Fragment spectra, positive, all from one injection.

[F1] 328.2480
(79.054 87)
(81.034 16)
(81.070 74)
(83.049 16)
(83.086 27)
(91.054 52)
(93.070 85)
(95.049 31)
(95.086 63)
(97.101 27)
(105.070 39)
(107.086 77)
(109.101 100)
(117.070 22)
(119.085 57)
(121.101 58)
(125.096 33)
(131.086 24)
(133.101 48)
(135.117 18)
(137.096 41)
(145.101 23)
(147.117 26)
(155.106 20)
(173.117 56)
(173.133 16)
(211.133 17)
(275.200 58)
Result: The ion is C18H34NO4+. Estimated probability 1.00. Retention 4.7 min.
Peaks:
m/z 275.200 C18H27O2+ (2 H2O + NH3 lost)
m/z 211.133 C12H19O3+
m/z 173.133 C13H17+
m/z 173.117 C9H17O3+
m/z 155.106 C9H15O2+
m/z 147.117 C11H15+
m/z 145.101 C11H13+
m/z 137.096 C9H13O+
m/z 135.117 C10H15+
m/z 133.101 C10H13+
m/z 131.086 C10H11+
m/z 125.096 C8H13O+
m/z 121.101 C9H13+
m/z 119.085 C9H11+
m/z 117.070 C9H9+
m/z 109.101 C8H13+
m/z 107.086 C8H11+
m/z 105.070 C8H9+
m/z 97.101 C7H13+
m/z 95.086 C7H11+
m/z 95.049 C6H7O+
m/z 93.070 C7H9+
m/z 91.054 C7H7+
m/z 83.086 C6H11+
m/z 83.049 C5H7O+
m/z 81.070 C6H9+
m/z 81.034 C5H5O+
m/z 79.054 C6H7+

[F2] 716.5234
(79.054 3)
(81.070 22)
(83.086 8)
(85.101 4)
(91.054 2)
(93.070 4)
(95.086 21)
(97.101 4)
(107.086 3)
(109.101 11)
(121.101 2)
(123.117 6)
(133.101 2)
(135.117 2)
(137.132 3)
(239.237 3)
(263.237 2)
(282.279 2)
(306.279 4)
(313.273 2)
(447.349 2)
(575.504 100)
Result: Fragments are those of a phosphatidylethanolamine. Mass fits PE 34:2, C39H74NO8P, as [M+H]+. Only the total of carbons and double bonds is known. Retention 4.9 min.
Peaks:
m/z 575.504 C37H67O4+
m/z 306.279 C20H36NO+
m/z 123.117 C9H15+
m/z 109.101 C8H13+
m/z 95.086 C7H11+
m/z 85.101 C6H13+
m/z 83.086 C6H11+
m/z 81.070 C6H9+

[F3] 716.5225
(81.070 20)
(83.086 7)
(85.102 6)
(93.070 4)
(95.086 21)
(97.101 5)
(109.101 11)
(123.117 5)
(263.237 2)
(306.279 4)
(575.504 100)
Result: phosphatidylethanolamine; PE 34:2; C39H74NO8P; [M+H]+. Only the total of carbons and double bonds is known. Retention 4.8 min.
Peaks:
m/z 575.504 C37H67O4+
m/z 123.117 C9H15+
m/z 109.101 C8H13+
m/z 97.101 C7H13+
m/z 95.086 C7H11+
m/z 93.070 C7H9+
m/z 85.102 C6H13+
m/z 83.086 C6H11+
m/z 81.070 C6H9+

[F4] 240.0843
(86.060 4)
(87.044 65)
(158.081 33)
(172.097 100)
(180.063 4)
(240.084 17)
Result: Ion C9H15NNaO5+, likely [M+Na]+ of C9H15NO5; structure open. Another ion of the same compound would help confirm this. Estimated probability 0.92. Retention 4.6 min.
Peaks:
m/z 240.084 C9H15NNaO5+ precursor
m/z 180.063 C7H11NNaO3+ (C2H4O2 lost)
m/z 172.097 C8H14NO3+ (CHNaO2 lost)
m/z 158.081 C7H12NO3+ (C2H3NaO2 lost)
m/z 87.044 C4H7O2+
m/z 86.060 C4H8NO+

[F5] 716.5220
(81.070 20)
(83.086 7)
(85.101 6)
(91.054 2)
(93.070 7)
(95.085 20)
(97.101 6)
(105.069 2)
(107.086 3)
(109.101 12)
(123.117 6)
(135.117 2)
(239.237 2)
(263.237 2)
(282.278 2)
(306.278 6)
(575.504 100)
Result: Level 3: PE 34:2 | C39H74NO8P | [M+H]+. Retention 4.7 min.
Peaks:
m/z 575.504 C37H67O4+
m/z 123.117 C9H15+
m/z 109.101 C8H13+
m/z 97.101 C7H13+
m/z 95.085 C7H11+
m/z 93.070 C7H9+
m/z 85.101 C6H13+
m/z 83.086 C6H11+
m/z 81.070 C6H9+

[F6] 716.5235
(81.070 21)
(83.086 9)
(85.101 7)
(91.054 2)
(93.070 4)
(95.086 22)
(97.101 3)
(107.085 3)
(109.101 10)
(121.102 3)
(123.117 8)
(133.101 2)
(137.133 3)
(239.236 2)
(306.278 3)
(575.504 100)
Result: phosphatidylethanolamine; PE 34:2; C39H74NO8P; [M+H]+. Sum composition; the individual chains are not resolved. Retention 4.6 min.
Peaks:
m/z 575.504 C37H67O4+
m/z 123.117 C9H15+
m/z 109.101 C8H13+
m/z 95.086 C7H11+
m/z 85.101 C6H13+
m/z 83.086 C6H11+
m/z 81.070 C6H9+

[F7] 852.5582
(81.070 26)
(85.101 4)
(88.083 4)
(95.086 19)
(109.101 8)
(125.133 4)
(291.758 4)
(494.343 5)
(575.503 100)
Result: Fragments are those of a phosphatidylinositol. Mass fits PI 34:2, C43H79O13P, as [M+NH4]+. Sum composition; the individual chains are not resolved. Retention 4.7 min.
Peaks:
m/z 575.503 C37H67O4+
m/z 109.101 C8H13+
m/z 95.086 C7H11+
m/z 85.101 C6H13+
m/z 81.070 C6H9+

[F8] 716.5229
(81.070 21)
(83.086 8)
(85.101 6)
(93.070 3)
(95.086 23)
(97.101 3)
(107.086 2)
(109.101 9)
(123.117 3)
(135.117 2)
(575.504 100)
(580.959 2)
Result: phosphatidylethanolamine; PE 34:2; C39H74NO8P; [M+H]+. Only the total of carbons and double bonds is known. Retention 4.5 min.
Peaks:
m/z 575.504 C37H67O4+
m/z 109.101 C8H13+
m/z 95.086 C7H11+
m/z 85.101 C6H13+
m/z 83.086 C6H11+
m/z 81.070 C6H9+

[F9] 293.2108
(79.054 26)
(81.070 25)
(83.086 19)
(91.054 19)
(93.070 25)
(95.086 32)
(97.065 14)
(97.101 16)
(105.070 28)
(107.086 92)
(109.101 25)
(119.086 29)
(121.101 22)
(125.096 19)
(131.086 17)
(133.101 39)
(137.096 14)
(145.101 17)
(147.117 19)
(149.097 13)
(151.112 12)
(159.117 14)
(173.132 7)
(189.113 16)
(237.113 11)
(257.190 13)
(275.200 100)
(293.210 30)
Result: The ion is C18H29O3+. Estimated probability 1.00. Retention 4.7 min.
Peaks:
m/z 293.210 C18H29O3+ precursor
m/z 275.200 C18H27O2+ (H2O lost)
m/z 257.190 C18H25O+ (2 H2O lost)
m/z 173.132 C13H17+
m/z 159.117 C12H15+
m/z 151.112 C10H15O+
m/z 149.097 C10H13O+
m/z 147.117 C11H15+
m/z 145.101 C11H13+
m/z 137.096 C9H13O+
m/z 133.101 C10H13+
m/z 131.086 C10H11+
m/z 125.096 C8H13O+
m/z 121.101 C9H13+
m/z 119.086 C9H11+
m/z 109.101 C8H13+
m/z 107.086 C8H11+
m/z 105.070 C8H9+
m/z 97.101 C7H13+
m/z 97.065 C6H9O+
m/z 95.086 C7H11+
m/z 93.070 C7H9+
m/z 91.054 C7H7+
m/z 83.086 C6H11+
m/z 81.070 C6H9+
m/z 79.054 C6H7+

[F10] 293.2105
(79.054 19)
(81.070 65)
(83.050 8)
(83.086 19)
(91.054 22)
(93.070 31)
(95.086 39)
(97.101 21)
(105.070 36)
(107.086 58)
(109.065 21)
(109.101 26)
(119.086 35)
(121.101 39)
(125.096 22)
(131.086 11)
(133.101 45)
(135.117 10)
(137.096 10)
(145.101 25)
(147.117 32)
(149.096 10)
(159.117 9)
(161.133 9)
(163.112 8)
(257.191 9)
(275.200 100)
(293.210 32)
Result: The ion is C18H29O3+. Estimated probability 0.99. Retention 4.8 min.
Peaks:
m/z 293.210 C18H29O3+ precursor
m/z 275.200 C18H27O2+ (H2O lost)
m/z 257.191 C18H25O+ (2 H2O lost)
m/z 163.112 C11H15O+
m/z 161.133 C12H17+
m/z 159.117 C12H15+
m/z 149.096 C10H13O+
m/z 147.117 C11H15+
m/z 145.101 C11H13+
m/z 137.096 C9H13O+
m/z 135.117 C10H15+
m/z 133.101 C10H13+
m/z 131.086 C10H11+
m/z 125.096 C8H13O+
m/z 121.101 C9H13+
m/z 119.086 C9H11+
m/z 109.101 C8H13+
m/z 109.065 C7H9O+
m/z 107.086 C8H11+
m/z 105.070 C8H9+
m/z 97.101 C7H13+
m/z 95.086 C7H11+
m/z 93.070 C7H9+
m/z 91.054 C7H7+
m/z 83.086 C6H11+
m/z 83.050 C5H7O+
m/z 81.070 C6H9+
m/z 79.054 C6H7+
Possible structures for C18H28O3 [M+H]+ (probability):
FA 18:4+1O, CCC=CCC1C(=O)C=CC1CCCCCCCC(=O)O (0.07)
something else (0.93)

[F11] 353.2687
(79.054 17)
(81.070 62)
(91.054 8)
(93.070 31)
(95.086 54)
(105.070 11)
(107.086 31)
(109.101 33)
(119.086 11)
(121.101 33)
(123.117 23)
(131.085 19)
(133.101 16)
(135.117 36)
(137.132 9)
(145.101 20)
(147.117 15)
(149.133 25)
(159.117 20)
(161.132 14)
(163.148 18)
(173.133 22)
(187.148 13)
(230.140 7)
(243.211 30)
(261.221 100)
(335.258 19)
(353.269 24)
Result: The ion is C21H37O4+. Estimated probability 1.00. Retention 4.8 min.
Peaks:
m/z 353.269 C21H37O4+ precursor
m/z 335.258 C21H35O3+ (H2O lost)
m/z 261.221 C18H29O+ (C3H8O3 lost)
m/z 243.211 C18H27+
m/z 187.148 C14H19+
m/z 173.133 C13H17+
m/z 163.148 C12H19+
m/z 161.132 C12H17+
m/z 159.117 C12H15+
m/z 149.133 C11H17+
m/z 147.117 C11H15+
m/z 145.101 C11H13+
m/z 137.132 C10H17+
m/z 135.117 C10H15+
m/z 133.101 C10H13+
m/z 131.085 C10H11+
m/z 123.117 C9H15+
m/z 121.101 C9H13+
m/z 119.086 C9H11+
m/z 109.101 C8H13+
m/z 107.086 C8H11+
m/z 105.070 C8H9+
m/z 95.086 C7H11+
m/z 93.070 C7H9+
m/z 91.054 C7H7+
m/z 81.070 C6H9+
m/z 79.054 C6H7+

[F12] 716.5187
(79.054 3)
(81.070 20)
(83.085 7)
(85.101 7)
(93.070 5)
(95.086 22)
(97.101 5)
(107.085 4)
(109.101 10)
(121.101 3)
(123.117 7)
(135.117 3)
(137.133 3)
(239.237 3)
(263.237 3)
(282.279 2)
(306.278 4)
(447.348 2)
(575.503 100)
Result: Fragments are those of a phosphatidylethanolamine. Mass fits PE 34:2, C39H74NO8P, as [M+H]+. Only the total of carbons and double bonds is known. Retention 4.9 min.
Peaks:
m/z 575.503 C37H67O4+
m/z 123.117 C9H15+
m/z 109.101 C8H13+
m/z 97.101 C7H13+
m/z 95.086 C7H11+
m/z 93.070 C7H9+
m/z 85.101 C6H13+
m/z 83.085 C6H11+
m/z 81.070 C6H9+

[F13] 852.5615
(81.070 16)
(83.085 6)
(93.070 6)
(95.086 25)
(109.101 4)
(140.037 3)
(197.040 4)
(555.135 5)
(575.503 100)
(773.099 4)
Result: phosphatidylinositol; PI 34:2; C43H79O13P; [M+NH4]+. Retention 4.6 min.
Peaks:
m/z 575.503 C37H67O4+
m/z 109.101 C8H13+
m/z 95.086 C7H11+
m/z 93.070 C7H9+
m/z 83.085 C6H11+
m/z 81.070 C6H9+

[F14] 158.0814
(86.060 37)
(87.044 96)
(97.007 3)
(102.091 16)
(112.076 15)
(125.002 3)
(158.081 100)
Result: The ion is C7H12NO3+. Estimated probability 0.98. Retention 4.6 min.
Peaks:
m/z 158.081 C7H12NO3+ precursor
m/z 112.076 C6H10NO+ (CH2O2 lost)
m/z 102.091 C5H12NO+ (C2O2 lost)
m/z 87.044 C4H7O2+ (C3H5NO lost)
m/z 86.060 C4H8NO+ (C3H4O2 lost)

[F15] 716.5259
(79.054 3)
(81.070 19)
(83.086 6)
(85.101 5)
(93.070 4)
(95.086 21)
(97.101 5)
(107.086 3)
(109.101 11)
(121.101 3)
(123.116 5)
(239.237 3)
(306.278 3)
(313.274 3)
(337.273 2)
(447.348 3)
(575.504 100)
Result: phosphatidylethanolamine; PE 34:2; C39H74NO8P; [M+H]+. Only the total of carbons and double bonds is known. Retention 4.9 min.
Peaks:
m/z 575.504 C37H67O4+
m/z 123.116 C9H15+
m/z 109.101 C8H13+
m/z 97.101 C7H13+
m/z 95.086 C7H11+
m/z 93.070 C7H9+
m/z 85.101 C6H13+
m/z 83.086 C6H11+
m/z 81.070 C6H9+

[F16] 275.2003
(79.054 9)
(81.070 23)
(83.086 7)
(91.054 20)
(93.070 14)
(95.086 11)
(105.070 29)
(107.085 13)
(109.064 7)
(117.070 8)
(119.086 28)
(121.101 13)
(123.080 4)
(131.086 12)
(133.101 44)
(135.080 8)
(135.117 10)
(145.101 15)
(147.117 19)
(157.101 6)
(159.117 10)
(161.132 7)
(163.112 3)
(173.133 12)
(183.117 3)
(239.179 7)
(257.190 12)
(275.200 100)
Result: The ion is C18H27O2+. Estimated probability 1.00. Retention 4.7 min.
Peaks:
m/z 275.200 C18H27O2+ precursor
m/z 257.190 C18H25O+ (H2O lost)
m/z 239.179 C18H23+ (2 H2O lost)
m/z 173.133 C13H17+
m/z 163.112 C11H15O+
m/z 161.132 C12H17+
m/z 159.117 C12H15+
m/z 157.101 C12H13+
m/z 147.117 C11H15+
m/z 145.101 C11H13+
m/z 135.117 C10H15+
m/z 135.080 C9H11O+
m/z 133.101 C10H13+
m/z 131.086 C10H11+
m/z 123.080 C8H11O+
m/z 121.101 C9H13+
m/z 119.086 C9H11+
m/z 117.070 C9H9+
m/z 109.064 C7H9O+
m/z 107.085 C8H11+
m/z 105.070 C8H9+
m/z 95.086 C7H11+
m/z 93.070 C7H9+
m/z 91.054 C7H7+
m/z 83.086 C6H11+
m/z 81.070 C6H9+
m/z 79.054 C6H7+

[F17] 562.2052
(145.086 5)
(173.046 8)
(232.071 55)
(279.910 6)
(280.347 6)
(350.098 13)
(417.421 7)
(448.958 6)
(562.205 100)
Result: Unassigned. Retention 4.5 min.

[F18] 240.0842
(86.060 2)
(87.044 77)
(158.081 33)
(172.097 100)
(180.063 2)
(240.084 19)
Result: Ion C9H15NNaO5+, likely [M+Na]+ of C9H15NO5; structure open. Another ion of the same compound would help confirm this. Estimated probability 0.92. Retention 4.7 min.
Peaks:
m/z 240.084 C9H15NNaO5+ precursor
m/z 172.097 C8H14NO3+ (CHNaO2 lost)
m/z 158.081 C7H12NO3+ (C2H3NaO2 lost)
m/z 87.044 C4H7O2+

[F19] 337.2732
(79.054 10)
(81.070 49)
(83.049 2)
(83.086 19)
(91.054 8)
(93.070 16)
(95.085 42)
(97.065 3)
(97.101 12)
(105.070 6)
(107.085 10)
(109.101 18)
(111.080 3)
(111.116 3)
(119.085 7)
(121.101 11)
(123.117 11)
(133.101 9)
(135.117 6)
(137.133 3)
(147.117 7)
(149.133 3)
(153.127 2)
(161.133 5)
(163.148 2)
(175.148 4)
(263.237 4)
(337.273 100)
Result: The ion is C21H37O3+. Estimated probability 1.00. Retention 4.9 min.
Peaks:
m/z 337.273 C21H37O3+ precursor
m/z 263.237 C18H31O+ (C3H6O2 lost)
m/z 175.148 C13H19+
m/z 163.148 C12H19+
m/z 161.133 C12H17+
m/z 153.127 C10H17O+
m/z 149.133 C11H17+
m/z 147.117 C11H15+
m/z 137.133 C10H17+
m/z 135.117 C10H15+
m/z 133.101 C10H13+
m/z 123.117 C9H15+
m/z 121.101 C9H13+
m/z 119.085 C9H11+
m/z 111.116 C8H15+
m/z 111.080 C7H11O+
m/z 109.101 C8H13+
m/z 107.085 C8H11+
m/z 105.070 C8H9+
m/z 97.101 C7H13+
m/z 97.065 C6H9O+
m/z 95.085 C7H11+
m/z 93.070 C7H9+
m/z 91.054 C7H7+
m/z 83.086 C6H11+
m/z 83.049 C5H7O+
m/z 81.070 C6H9+
m/z 79.054 C6H7+

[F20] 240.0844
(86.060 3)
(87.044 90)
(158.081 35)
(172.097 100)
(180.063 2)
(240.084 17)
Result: Ion C9H15NNaO5+, likely [M+Na]+ of C9H15NO5; structure open. Another ion of the same compound would help confirm this. Estimated probability 0.92. Retention 4.5 min.
Peaks:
m/z 240.084 C9H15NNaO5+ precursor
m/z 172.097 C8H14NO3+ (CHNaO2 lost)
m/z 158.081 C7H12NO3+ (C2H3NaO2 lost)
m/z 87.044 C4H7O2+

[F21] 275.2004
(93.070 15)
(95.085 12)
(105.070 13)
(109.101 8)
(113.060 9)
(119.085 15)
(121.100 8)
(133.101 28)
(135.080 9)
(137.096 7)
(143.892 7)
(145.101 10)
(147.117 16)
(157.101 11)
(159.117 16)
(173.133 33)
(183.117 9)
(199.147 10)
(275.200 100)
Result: The ion is C18H27O2+. Estimated probability 1.00. Retention 4.6 min.
Peaks:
m/z 275.200 C18H27O2+ precursor
m/z 199.147 C15H19+ (C3H8O2 lost)
m/z 173.133 C13H17+
m/z 159.117 C12H15+
m/z 157.101 C12H13+
m/z 147.117 C11H15+
m/z 145.101 C11H13+
m/z 137.096 C9H13O+
m/z 135.080 C9H11O+
m/z 133.101 C10H13+
m/z 119.085 C9H11+
m/z 113.060 C6H9O2+
m/z 109.101 C8H13+
m/z 105.070 C8H9+
m/z 95.085 C7H11+
m/z 93.070 C7H9+
Possible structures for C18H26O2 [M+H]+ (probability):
CC(=O)C=CC=C(C)C=CC12OC1(C)CCCC2(C)C (0.09)
CC(=O)C=CC=C(C)C=CC1=C(C)C(O)CCC1(C)C (0.05)
Apo-13-zeaxanthinone, CC(=O)C=CC=C(C)C=CC1=C(C)CC(O)CC1(C)C (0.05)
CC12CCC3C(CCC4CC(=O)CC43C)C1CCC2=O (0.03)
something else (0.78)

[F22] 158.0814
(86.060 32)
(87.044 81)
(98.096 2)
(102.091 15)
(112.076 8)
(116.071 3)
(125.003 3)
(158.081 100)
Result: Best ion formula, uncertain: C7H12NO3+. Estimated probability 0.76. Retention 4.6 min.
Peaks:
m/z 158.081 C7H12NO3+ precursor
m/z 112.076 C6H10NO+ (CH2O2 lost)
m/z 102.091 C5H12NO+ (C2O2 lost)
m/z 87.044 C4H7O2+ (C3H5NO lost)
m/z 86.060 C4H8NO+ (C3H4O2 lost)

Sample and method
Sample origin: Zea mays, Bacillus subtilis
Acquired on: Q-Exactive
Preparation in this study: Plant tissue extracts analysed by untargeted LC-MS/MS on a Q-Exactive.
Run details: material: sprout; time: time point T3
Study: Corn Time Laps II
Accession: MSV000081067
